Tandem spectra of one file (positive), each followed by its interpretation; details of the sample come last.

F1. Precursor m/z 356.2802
227.129|100 <C12H19O4+>
165.092|52 <C10H13O2+>
121.065|36 <C8H9O+>
133.086|18
139.076|6 <C8H11O2+>
209.118|5
147.081|3
183.102|3
277.217|1
Annotation: Composition C20H38NO4+; not identified further. Retention 6.2 min.

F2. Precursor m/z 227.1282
121.065|100 <C8H9O+>
165.091|19 <C10H13O2+ (loss of C2H6O2)>
93.070|11 <C7H9+>
100.112|7
141.128|4
147.081|3
133.086|3
95.049|3
91.054|2
123.081|2
123.117|2
103.054|2
139.076|2
105.045|2
128.107|1
169.086|1
167.153|1
Annotation: Likely formula C12H18O4 ([M+H]+, ion C12H19O4+). Retention 6.3 min.
Candidates for C12H18O4 [M+H]+, with the chance of each: 0.24 2-[2-(2-phenoxyethoxy)ethoxy]ethanol, OCCOCCOCCOc1ccccc1 | 0.76 something else

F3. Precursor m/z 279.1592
149.024|100 <C8H5O3+>
279.157|13 <C16H23O4+ (precursor)>
261.221|6
95.085|5 <C7H11+>
137.097|4 <C9H13O+>
109.102|4 <C8H13+>
151.112|3
175.148|3 <C13H19+>
139.098|3
121.101|3 <C9H13+>
123.117|3 <C9H15+>
261.149|2
123.080|2 <C8H11O+>
243.208|2
260.105|2
137.133|2 <C10H17+>
124.977|2
Annotation: C16H22O4, [M+H]+: Dibutyl phthalate or an isomer (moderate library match). CCCCOC(=O)c1ccccc1C(=O)OCCCC. Retention 6.5 min.

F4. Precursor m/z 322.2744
287.237|100 <C20H31O+ (loss of H2O + NH3)>
305.248|51 <C20H33O2+ (loss of NH3)>
269.227|17 <C20H29+ (loss of 2 H2O + NH3)>
105.055|3
Annotation: Likely formula C20H32O2 ([M+NH4]+, ion C20H36NO2+). Retention 6.8 min.

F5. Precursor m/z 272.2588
255.232|100 <C16H31O2+ (loss of NH3)>
272.261|95 <C16H34NO2+ (precursor)>
254.248|29 <C16H32NO+ (loss of H2O)>
211.206|14 <C14H27O+ (loss of C2H7NO)>
95.086|14 <C7H11+>
109.101|10 <C8H13+>
123.117|7 <C9H15+>
111.117|4 <C8H15+>
97.101|4 <C7H13+>
137.133|3
193.196|2
167.107|2
255.126|2
111.044|1
244.263|1
215.179|1
Annotation: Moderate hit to Myristoyl Ethanolamide, C(CCCCCCCCCCC)CC(=O)NCCO; C16H33NO2 as [M+H]+. The formula is firmer than the structure. The spectrum does not place double bonds or branches. Retention 7.2 min.

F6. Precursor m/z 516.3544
103.039|100 <C4H7O3+>
165.091|24 <C10H13O2+>
121.065|24 <C8H9O+>
291.233|17 <C19H31O2+>
247.206|13 <C17H27O+>
209.118|12 <C12H17O3+>
133.086|9
147.066|6 <C6H11O4+>
147.081|5 <C10H11O+>
305.248|5 <C20H33O2+>
261.222|4
149.097|3
359.206|3
235.118|3
373.186|2
163.112|2
135.081|2
177.113|2
191.106|1
93.070|1
Annotation: Likely formula C27H46O8 ([M+NH4]+, ion C27H50NO8+). Retention 7.2 min.
Candidates for C27H46O8 [M+NH4]+, with the chance of each: 0.32 CCCCCCCCCc1ccc(OCCOCCOCCOCCOCCOCC(=O)O)cc1 | 0.06 CCCCCCC(C)(C)c1ccc(OCCOCCOCCOCCOCCOCC(=O)O)cc1 (in silico) | 0.04 CCC(C)CCC(CC)c1ccc(OCCOCCOCCOCCOCCOCC(=O)O)cc1 | 0.58 something else

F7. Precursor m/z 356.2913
146.093|100 <C5H12N3O2+>
356.292|66 <C19H38N3O3+ (precursor)>
104.071|12 <C4H10NO2+>
128.082|5 <C5H10N3O+>
228.233|3
Annotation: Likely formula C19H37N3O3 ([M+H]+, ion C19H38N3O3+). Retention 8.2 min.
Candidates for C19H37N3O3 [M+H]+, with the chance of each: 0.15 CCCCCCCCCCCCCC(=O)NC(=N)N(C)CC(=O)OC (in silico) | 0.85 something else

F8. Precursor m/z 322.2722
322.272|100 <C18H37NNaO2+ (precursor)>
182.191|32 <C12H24N+>
168.175|25 <C11H22N+>
223.217|17
237.234|7
164.108|4
164.921|3
95.085|3 <C7H11+>
237.894|3
292.684|2
278.951|2
207.079|2
241.933|2
172.152|2
126.918|2
156.087|2
Annotation: Composition C18H37NNaO2+; not identified further. This ion alone may not settle the call. Retention 8.9 min.

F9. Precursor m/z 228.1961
175.148|100 <C13H19+ (loss of 2 H2O + NH3)>
193.159|60 <C13H21O+ (loss of H2O + NH3)>
210.186|59 <C13H24NO+ (loss of H2O)>
228.197|52 <C13H26NO2+ (precursor)>
95.085|52 <C7H11+>
109.101|49 <C8H13+>
211.170|26 <C13H23O2+ (loss of NH3)>
133.101|20 <C10H13+ (loss of C3H13NO2)>
97.101|17 <C7H13+>
151.148|15 <C11H19+ (loss of C2H7NO2)>
119.086|11 <C9H11+>
137.096|10
147.117|10 <C11H15+ (loss of C2H11NO2)>
111.080|8 <C7H11O+>
149.132|7 <C11H17+ (loss of C2H9NO2)>
123.117|7 <C9H15+>
151.112|6 <C10H15O+ (loss of C3H11NO)>
135.117|6 <C10H15+ (loss of C3H11NO2)>
97.065|6 <C6H9O+>
129.091|5 <C7H13O2+ (loss of C6H13N)>
121.101|5 <C9H13+>
123.081|5 <C8H11O+>
165.164|5 <C12H21+ (loss of CH5NO2)>
111.117|4 <C8H15+>
93.070|4 <C7H9+>
102.091|4
107.086|4
141.091|3
125.096|3
155.107|3
115.075|3
105.070|3
116.107|2
Annotation: Composition C13H26NO2+; not identified further. Retention 9.7 min.

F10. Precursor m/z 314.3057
314.306|100 <C19H40NO2+ (precursor)>
297.279|97 <C19H37O2+ (loss of NH3)>
296.296|28 <C19H38NO+ (loss of H2O)>
95.085|11 <C7H11+>
109.101|9 <C8H13+>
253.253|8 <C17H33O+ (loss of C2H7NO)>
97.101|6 <C7H13+>
123.117|6 <C9H15+>
137.133|4
111.117|2 <C8H15+>
235.241|1
151.148|1
182.064|1
Annotation: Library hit: Heptadecanoyl Ethanolamide; C19H39NO2; [M+H]+; CCCCCCCCCCCCCCCCC(=O)NCCO. Chain, branch and double-bond positions are not determined. Retention 9.7 min.

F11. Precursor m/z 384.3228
146.093|100 <C5H12N3O2+>
384.323|84 <C21H42N3O3+ (precursor)>
104.071|12 <C4H10NO2+>
128.082|6 <C5H10N3O+>
256.264|4
115.073|2
Annotation: Likely formula C21H41N3O3 ([M+H]+, ion C21H42N3O3+). Retention 9.8 min.
Candidates for C21H41N3O3 [M+H]+, with the chance of each: 0.15 CCCCCCCCCCCCCCCC(=O)NC(=N)N(C)CC(=O)OC (in silico) | 0.85 something else

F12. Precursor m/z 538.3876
184.074|100 <C5H15NO4P+>
104.107|48 <C5H14NO+>
538.388|26 <C27H57NO7P+ (precursor)>
520.377|13 <C27H55NO6P+ (loss of H2O)>
355.321|3
258.110|3
125.000|1
461.305|1
Annotation: lysophosphatidylcholine; LPC 19:0; C27H56NO7P; [M+H]+. Branching and the place of the chain on the backbone are not determined. Retention 10.0 min.

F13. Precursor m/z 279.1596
149.024|100 <C8H5O3+>
279.158|27 <C16H23O4+ (precursor)>
261.146|4
137.097|4
243.137|3
123.081|3
191.105|3
151.112|3
139.112|2
149.135|2
137.134|2
185.864|2
Annotation: Likely formula C16H22O4 ([M+H]+, ion C16H23O4+). Retention 10.3 min.
Candidates for C16H22O4 [M+H]+, with the chance of each: 0.30 Dibutyl phthalate, CCCCOC(=O)c1ccccc1C(=O)OCCCC | 0.06 Diisobutyl phthalate, CC(C)COC(=O)c1ccccc1C(=O)OCC(C)C | 0.04 Octyl hydrogen phthalate, CCCCCCCCOC(=O)c1ccccc1C(=O)O | 0.60 something else

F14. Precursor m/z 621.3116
621.312|100 <C33H51O7P2+ (precursor)>
509.186|56 <C25H35O7P2+>
271.206|31 <C19H27O+>
279.115|30 <C15H20O3P+>
453.124|25 <C21H27O7P2+>
433.155|24 <C19H31O7P2+>
223.052|22 <C11H12O3P+>
335.178|18 <C19H28O3P+>
215.143|16 <C15H19O+>
565.248|7 <C29H43O7P2+ (loss of C4H8)>
159.081|6 <C11H11O+>
213.164|6 <C16H21+>
243.175|5 <C17H23O+>
193.042|4
377.093|4 <C15H23O7P2+>
147.117|4 <C11H15+>
397.060|4 <C17H19O7P2+>
241.196|3 <C18H25+>
297.126|3 <C15H22O4P+>
241.063|2
121.101|2
244.998|2
197.133|2
321.030|2
295.110|2
231.078|2
281.131|1
231.175|1
175.016|1
239.047|1
205.043|1
189.163|1
187.112|1
283.146|1
Annotation: Likely formula C33H50O7P2 ([M+H]+, ion C33H51O7P2+). Retention 12.1 min.
Candidates for C33H50O7P2 [M+H]+, with the chance of each: 0.30 CC(C)(C)c1ccc(OP2OCC3(CO2)COP(=O)(Oc2ccc(C(C)(C)C)cc2C(C)(C)C)OC3)c(C(C)(C)C)c1 | 0.04 CC(C)(C)c1ccc(OP2(=O)OCC3(CO2)COP(=O)(c2ccc(C(C)(C)C)cc2C(C)(C)C)OC3)c(C(C)(C)C)c1 (in silico) | 0.66 something else

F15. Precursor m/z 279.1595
149.024|100 <C8H5O3+>
279.158|23 <C16H23O4+ (precursor)>
261.148|5
219.139|3
169.847|3
233.151|3
151.150|2
186.982|2
110.991|2
157.065|2
Annotation: Likely formula C16H22O4 ([M+H]+, ion C16H23O4+). Retention 12.3 min.
Candidates for C16H22O4 [M+H]+, with the chance of each: 0.30 Dibutyl phthalate, CCCCOC(=O)c1ccccc1C(=O)OCCCC | 0.05 Diisobutyl phthalate, CC(C)COC(=O)c1ccccc1C(=O)OCC(C)C | 0.04 Octyl hydrogen phthalate, CCCCCCCCOC(=O)c1ccccc1C(=O)O | 0.61 something else

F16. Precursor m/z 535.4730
535.474|100 <C34H63O4+ (precursor)>
109.101|33 <C8H13+>
95.086|29 <C7H11+>
121.101|22 <C9H13+>
209.191|22 <C14H25O+>
135.117|20 <C10H15+>
97.101|15 <C7H13+>
123.117|14 <C9H15+>
191.180|12 <C14H23+>
253.253|9 <C17H33O+>
111.117|8 <C8H15+>
149.133|6 <C11H17+>
107.086|6 <C8H11+>
93.070|5 <C7H9+>
137.133|4 <C10H17+>
235.243|3 <C17H31+>
111.081|2 <C7H11O+>
151.148|2 <C11H19+>
153.128|2 <C10H17O+>
139.112|2 <C9H15O+>
165.164|1 <C12H21+>
97.065|1 <C6H9O+>
125.133|1
125.096|1
99.080|1
113.096|1
179.180|1
127.112|1
91.054|1
Annotation: Composition C34H63O4+; not identified further. Retention 13.4 min.

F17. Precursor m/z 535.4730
535.474|100 <C34H63O4+ (precursor)>
109.101|33 <C8H13+>
95.086|30 <C7H11+>
121.101|24 <C9H13+>
209.191|22 <C14H25O+>
135.117|19 <C10H15+>
97.101|16 <C7H13+>
123.117|14 <C9H15+>
191.180|12 <C14H23+>
253.253|10 <C17H33O+>
111.117|9 <C8H15+>
149.133|8 <C11H17+>
107.086|6 <C8H11+>
93.070|6 <C7H9+>
137.133|5 <C10H17+>
133.083|3
111.081|2 <C7H11O+>
235.243|2 <C17H31+>
139.112|2 <C9H15O+>
97.065|2 <C6H9O+>
125.133|1 <C9H17+>
153.128|1 <C10H17O+>
165.164|1
151.149|1
113.097|1
179.180|1
99.080|1
125.096|1
127.112|1
167.143|1
271.263|1
Annotation: Composition C34H63O4+; not identified further. Class: Glycerolipids. Retention 13.6 min.

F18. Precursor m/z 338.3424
338.343|100 <C22H44NO+ (precursor)>
303.306|38 <C22H39+ (loss of H2O + NH3)>
321.317|33 <C22H41O+ (loss of NH3)>
97.101|20 <C7H13+>
135.117|17 <C10H15+>
114.092|17 <C6H12NO+>
149.133|15 <C11H17+>
111.117|14 <C8H15+>
128.108|14 <C7H14NO+>
95.086|13 <C7H11+>
109.102|12 <C8H13+>
163.149|11 <C12H19+>
121.102|11 <C9H13+>
142.123|10 <C8H16NO+>
123.117|9 <C9H15+>
156.139|9 <C9H18NO+>
100.076|8 <C5H10NO+>
125.097|8 <C8H13O+>
139.112|8 <C9H15O+>
177.165|7 <C13H21+>
111.081|7 <C7H11O+>
170.155|7 <C10H20NO+>
184.170|6 <C11H22NO+>
153.128|6 <C10H17O+>
125.133|6 <C9H17+>
198.186|5 <C12H24NO+>
212.202|5 <C13H26NO+>
191.180|5
107.086|5 <C8H11+>
97.065|5 <C6H9O+>
226.218|5 <C14H28NO+>
167.144|5 <C11H19O+>
137.133|5 <C10H17+>
304.309|4
240.234|4 <C15H30NO+ (loss of C7H14)>
205.196|4
Annotation: Likely formula C22H43NO ([M+H]+, ion C22H44NO+). Retention 13.6 min.

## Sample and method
Acquired on: LTQ Velos ETD
Sample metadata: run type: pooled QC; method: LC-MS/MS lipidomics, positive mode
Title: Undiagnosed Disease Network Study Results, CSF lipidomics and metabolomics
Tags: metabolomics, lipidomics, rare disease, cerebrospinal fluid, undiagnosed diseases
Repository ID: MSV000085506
